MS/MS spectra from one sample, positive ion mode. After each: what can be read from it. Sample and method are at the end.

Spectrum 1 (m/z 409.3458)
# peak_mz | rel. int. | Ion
95.0858 | 20 | C7H11+
107.0854 | 12 | C8H11+
109.1014 | 10 | C8H13+
121.1011 | 11 | C9H13+
135.1168 | 8 | C10H15+
147.1164 | 5 | C11H15+
149.1324 | 13 | C11H17+
163.1477 | 13 | C12H19+
173.1325 | 5 | C13H17+
175.1478 | 17 | C13H19+
177.1631 | 24 | C13H21+
187.1483 | 12 | C14H19+
189.1631 | 22 | C14H21+
191.1791 | 9 | C14H23+
201.1631 | 9 | C15H21+
203.1788 | 33 | C15H23+
205.1583 | 22 | C14H21O+
215.1793 | 6 | C16H23+
219.1750 | 5 | C15H23O+
313.2529 | 8 | C22H33O+ (loss of C7H12)
391.3340 | 31 | 
409.3454 | 100 | C29H45O+ precursor
Best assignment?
The ion is C29H45O+. Elutes at 7.4 min.

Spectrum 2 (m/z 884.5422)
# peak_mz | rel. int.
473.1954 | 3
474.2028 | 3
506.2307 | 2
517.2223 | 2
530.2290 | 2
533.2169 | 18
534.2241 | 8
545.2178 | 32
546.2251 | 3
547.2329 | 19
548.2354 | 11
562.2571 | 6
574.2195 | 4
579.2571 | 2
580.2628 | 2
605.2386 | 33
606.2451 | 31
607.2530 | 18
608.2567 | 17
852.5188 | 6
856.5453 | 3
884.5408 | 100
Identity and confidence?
No confident match or formula. Elutes at 7.7 min.

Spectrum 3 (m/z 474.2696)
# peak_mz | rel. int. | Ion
81.0703 | 94 | C6H9+
95.0859 | 7 | C7H11+
109.0284 | 7 | C6H5O2+
123.0439 | 9 | C7H7O2+
127.0392 | 8 | C6H7O3+
137.1324 | 32 | C10H17+
141.0545 | 55 | C7H9O3+
145.0493 | 7 | C6H9O4+
159.0649 | 100 | C7H11O4+
285.0958 | 8 | C13H17O7+
What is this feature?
C23H40NO9+; most likely C23H36O9 as [M+NH4]+. No structure assigned. Elutes at 7.2 min.

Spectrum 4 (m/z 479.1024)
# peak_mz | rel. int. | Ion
69.0340 | 15 | C4H5O+
81.0339 | 18 | C5H5O+
85.0288 | 28 | C4H5O2+
87.0080 | 4 | C3H3O3+
97.0286 | 6 | C5H5O2+
99.0443 | 11 | C5H7O2+
105.0185 | 7 | C3H5O4+
109.0285 | 30 | C6H5O2+
111.0440 | 5 | C6H7O2+
127.0389 | 100 | C6H7O3+
145.0492 | 5 | C6H9O4+
169.0493 | 7 | C8H9O4+
171.0281 | 4 | C7H7O5+
187.0598 | 6 | C8H11O5+
189.0392 | 11 | C7H9O6+
213.0389 | 13 | C9H9O6+
231.0494 | 14 | C9H11O7+
273.0599 | 8 | C11H13O8+
461.0916 | 14 | C18H21O14+ (loss of H2O)
Annotation?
Tentative composition C18H23O15+. Elutes at 6.0 min.

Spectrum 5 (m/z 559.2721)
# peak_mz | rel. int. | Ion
192.9511 | 4 | 
237.9592 | 6 | 
305.9539 | 4 | 
311.2157 | 6 | 
392.7946 | 5 | 
434.2304 | 5 | C24H34O7+•
453.2793 | 10 | 
486.3966 | 5 | 
497.2698 | 9 | 
515.2830 | 42 | C24H44NaO10+ (loss of CO2)
523.2408 | 5 | 
559.2717 | 100 | C25H44NaO12+ precursor
Best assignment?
C25H44NaO12+; most likely C25H44O12 as [M+Na]+. No structure assigned. Another ion of the same compound would help confirm this. Elutes at 6.3 min.

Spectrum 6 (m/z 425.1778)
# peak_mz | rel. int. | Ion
59.0497 | 3 | C3H7O+
81.0703 | 6 | C6H9+
117.0910 | 2 | C6H13O2+
127.0001 | 15 | C3H4NaO4+
185.0418 | 10 | C6H10NaO5+
203.0523 | 2 | C6H12NaO6+
243.0475 | 4 | C8H12NaO7+
245.0634 | 4 | C8H14NaO7+
271.0403 | 3 | 
287.0367 | 31 | C9H12NaO9+
289.0524 | 43 | C9H14NaO9+
321.1670 | 2 | C16H26NaO5+
339.1786 | 2 | C16H28NaO6+ (loss of C3H2O3)
381.1887 | 4 | C18H30NaO7+ (loss of CO2)
425.1772 | 100 | C19H30NaO9+ precursor
Which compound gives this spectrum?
C19H30NaO9+; most likely C19H30O9 as [M+Na]+. No structure assigned. Elutes at 6.2 min.
Possible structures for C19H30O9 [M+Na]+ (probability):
C=CC(C)(CCC=C(C)C)OC1OC(COC(=O)CC(=O)O)C(O)C(O)C1O: 49%
CC(C)=CCCC(C)=CCOC1OC(COC(=O)CC(=O)O)C(O)C(O)C1O: 18%
not listed: 33%

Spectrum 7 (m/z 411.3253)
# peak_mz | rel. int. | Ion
83.0860 | 63 | C6H11+
95.0858 | 21 | C7H11+
107.0858 | 19 | C8H11+
109.1015 | 14 | C8H13+
119.0856 | 21 | C9H11+
121.1012 | 37 | C9H13+
133.1010 | 14 | C10H13+
135.1166 | 19 | C10H15+
149.1321 | 11 | C11H17+
163.1478 | 41 | C12H19+
175.1479 | 68 | C13H19+
177.1635 | 93 | C13H21+
189.1634 | 100 | C14H21+
191.1794 | 28 | C14H23+
201.1633 | 12 | C15H21+
203.1792 | 27 | C15H23+
217.1953 | 10 | C16H25+
235.1685 | 22 | C15H23O2+
247.1685 | 10 | C16H23O2+
329.2467 | 9 | C22H33O2+ (loss of C6H10)
365.3210 | 14 | C27H41+ (loss of CH2O2)
411.3244 | 56 | C28H43O2+ precursor
Identity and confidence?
The ion is C28H43O2+. Elutes at 7.4 min.
Possible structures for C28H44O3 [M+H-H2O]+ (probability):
CC1CCCC2(C(=O)O)CCC3(C)C(=CCC4C5(C)CCC(O)C(C)C5CCC43C)C12: 6%
CC1CCC2(C(=O)O)CCC3(C)C(=CCC4C5(C)CCC(O)CC5CCC43C)C2C1C: 4%
not listed: 90%

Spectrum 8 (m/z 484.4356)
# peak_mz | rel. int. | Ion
62.0607 | 4 | C2H8NO+
73.0289 | 10 | C3H5O2+
123.1165 | 4 | C9H15+
129.0909 | 5 | C7H13O2+
283.2633 | 12 | C18H35O2+
300.2899 | 9 | C18H38NO2+
340.3205 | 81 | C21H42NO2+
484.4353 | 100 | C29H58NO4+ precursor
Identity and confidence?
The ion is C29H58NO4+. Class: Fatty Acyls. Elutes at 7.5 min.

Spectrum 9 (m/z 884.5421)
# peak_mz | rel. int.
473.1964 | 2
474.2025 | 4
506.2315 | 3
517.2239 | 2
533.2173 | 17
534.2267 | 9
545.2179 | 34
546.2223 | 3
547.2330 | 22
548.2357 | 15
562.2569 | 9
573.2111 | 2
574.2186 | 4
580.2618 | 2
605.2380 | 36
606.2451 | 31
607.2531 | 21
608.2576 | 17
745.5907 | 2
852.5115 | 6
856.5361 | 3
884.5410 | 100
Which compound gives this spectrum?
No confident match or formula. Elutes at 8.3 min.

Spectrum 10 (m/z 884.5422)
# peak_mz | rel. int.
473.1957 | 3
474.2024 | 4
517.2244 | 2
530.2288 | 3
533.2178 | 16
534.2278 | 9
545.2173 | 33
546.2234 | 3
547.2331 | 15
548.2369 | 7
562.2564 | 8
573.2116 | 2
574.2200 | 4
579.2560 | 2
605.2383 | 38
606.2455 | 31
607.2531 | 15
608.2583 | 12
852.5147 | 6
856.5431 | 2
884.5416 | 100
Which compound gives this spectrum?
Unknown. Elutes at 8.2 min.

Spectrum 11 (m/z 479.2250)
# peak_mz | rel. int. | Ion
143.1249 | 5 | 
201.0365 | 55 | C6H10NaO6+
203.0524 | 48 | C6H12NaO6+
227.8459 | 6 | 
234.1765 | 5 | 
271.0717 | 5 | 
279.9111 | 6 | 
325.0903 | 6 | C13H18NaO8+
339.1779 | 16 | C16H28NaO6+
341.0840 | 100 | C13H18NaO9+
343.0992 | 82 | C13H20NaO9+
392.3302 | 7 | 
479.2243 | 84 | C23H36NaO9+ precursor
Best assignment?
C23H36NaO9+; most likely C23H36O9 as [M+Na]+. No structure assigned. Another ion of the same compound would help confirm this. Elutes at 7.1 min.

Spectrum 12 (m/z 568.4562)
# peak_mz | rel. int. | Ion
81.0704 | 4 | C6H9+
102.0916 | 6 | C5H12NO+
123.1168 | 25 | C9H15+
311.2937 | 16 | C20H39O2+
368.3516 | 100 | C23H46NO2+
394.3671 | 4 | C25H48NO2+
568.4562 | 50 | C33H62NO6+ precursor
Identity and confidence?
C33H62NO6+; most likely C33H61NO6 as [M+H]+. No structure assigned. Class: Fatty Acyls. Elutes at 7.7 min.
Possible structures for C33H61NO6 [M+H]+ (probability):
CCCCCCCCCCCCCCCCCC(=O)OCCN1C(C)(C)CC(OC(=O)CCC(=O)O)CC1(C)C (in silico): 22%
not listed: 78%

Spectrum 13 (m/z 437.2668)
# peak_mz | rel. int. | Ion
69.0707 | 6 | 
81.0704 | 4 | C6H9+
83.0861 | 7 | C6H11+
95.0858 | 10 | C7H11+
97.1018 | 8 | C7H13+
98.9849 | 18 | H4O4P+
109.1012 | 6 | C8H13+
123.1172 | 5 | C9H15+
155.0099 | 21 | C3H8O5P+
173.0206 | 10 | C3H10O6P+
227.0713 | 4 | 
231.1864 | 4 | 
247.2432 | 5 | C18H31+
265.2528 | 11 | C18H33O+
339.2889 | 100 | C21H39O3+ (loss of H3PO4)
Identity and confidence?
[M+H]+ of C21H41O7P. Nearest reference: LPA 18:1; the fit is partial. Class: lysophosphatidic acid. Elutes at 8.5 min.

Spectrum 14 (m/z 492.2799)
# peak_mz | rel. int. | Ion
81.0704 | 100 | C6H9+
82.8845 | 5 | 
85.0287 | 11 | C4H5O2+
95.0858 | 12 | C7H11+
96.1224 | 5 | 
97.0286 | 7 | C5H5O2+
105.0184 | 18 | C3H5O4+
127.0390 | 20 | C6H7O3+
137.1325 | 39 | C10H17+
145.0490 | 25 | C6H9O4+
165.0341 | 6 | 
176.8978 | 5 | 
213.0394 | 14 | C9H9O6+
225.9647 | 6 | 
231.0498 | 35 | C9H11O7+
249.0596 | 51 | C9H13O8+
428.1982 | 7 | 
428.4157 | 6 | 
What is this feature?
C23H42NO10+; most likely C23H38O10 as [M+NH4]+. No structure assigned. Elutes at 6.7 min.

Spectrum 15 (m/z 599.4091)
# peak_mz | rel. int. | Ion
81.0702 | 13 | C6H9+
93.0701 | 12 | C7H9+
95.0857 | 15 | C7H11+
107.0858 | 22 | C8H11+
109.0645 | 12 | C7H9O+
119.0858 | 12 | C9H11+
121.1014 | 30 | C9H13+
135.0804 | 12 | C9H11O+
143.0854 | 16 | C11H11+
145.1011 | 23 | C11H13+
157.1009 | 21 | C12H13+
165.0911 | 22 | C10H13O2+
167.1066 | 22 | C10H15O2+
171.1167 | 13 | C13H15+
203.1432 | 18 | C14H19O+
207.1371 | 16 | C13H19O2+
221.1528 | 70 | C14H21O2+
233.1534 | 23 | C15H21O2+
281.1894 | 13 | C20H25O+
339.2892 | 23 | C21H39O3+
507.3469 | 80 | C33H47O4+ (loss of C7H8)
599.4095 | 100 | C40H55O4+ precursor
Identity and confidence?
The ion is C40H55O4+. Class: Prenol lipids. Elutes at 7.3 min.

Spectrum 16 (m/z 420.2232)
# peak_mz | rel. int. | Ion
81.0703 | 100 | C6H9+
85.0288 | 7 | C4H5O2+
95.0858 | 13 | C7H11+
97.0287 | 5 | C5H5O2+
105.0184 | 10 | C3H5O4+
127.0389 | 12 | C6H7O3+
137.1323 | 43 | C10H17+
145.0493 | 11 | C6H9O4+
231.0494 | 5 | C9H11O7+
Best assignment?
C19H34NO9+; most likely C19H30O9 as [M+NH4]+. No structure assigned. Elutes at 6.0 min.
Possible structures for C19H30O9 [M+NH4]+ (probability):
C=CC(C)(CCC=C(C)C)OC1OC(COC(=O)CC(=O)O)C(O)C(O)C1O: 44%
CC(C)=CCCC(C)=CCOC1OC(COC(=O)CC(=O)O)C(O)C(O)C1O: 33%
not listed: 23%

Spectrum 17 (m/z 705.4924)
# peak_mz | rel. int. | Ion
99.0807 | 5 | C6H11O+
163.1114 | 4 | C11H15O+
165.1272 | 19 | C11H17O+
177.1273 | 5 | C12H17O+
181.1586 | 4 | C12H21O+
191.1429 | 6 | C13H19O+
261.2206 | 19 | C18H29O+
271.2044 | 5 | 
287.1992 | 10 | 
289.2155 | 100 | C19H29O2+
291.2312 | 4 | C19H31O2+
307.2261 | 58 | C19H31O3+
345.2409 | 7 | C22H33O3+
363.2518 | 24 | C22H35O4+
381.2628 | 8 | C22H37O5+
651.4617 | 5 | C41H63O6+ (loss of 3 H2O)
669.4717 | 16 | C41H65O7+ (loss of 2 H2O)
Which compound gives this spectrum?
Level 4: C41H68O9 | [M+H]+. Elutes at 7.9 min.

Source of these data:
Source: Pyrrosia lingua
Instrument: Orbitrap Fusion
Material: stem
Setting: botanical garden, adult live plants
Study: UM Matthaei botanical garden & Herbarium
Tags: Plant peptides
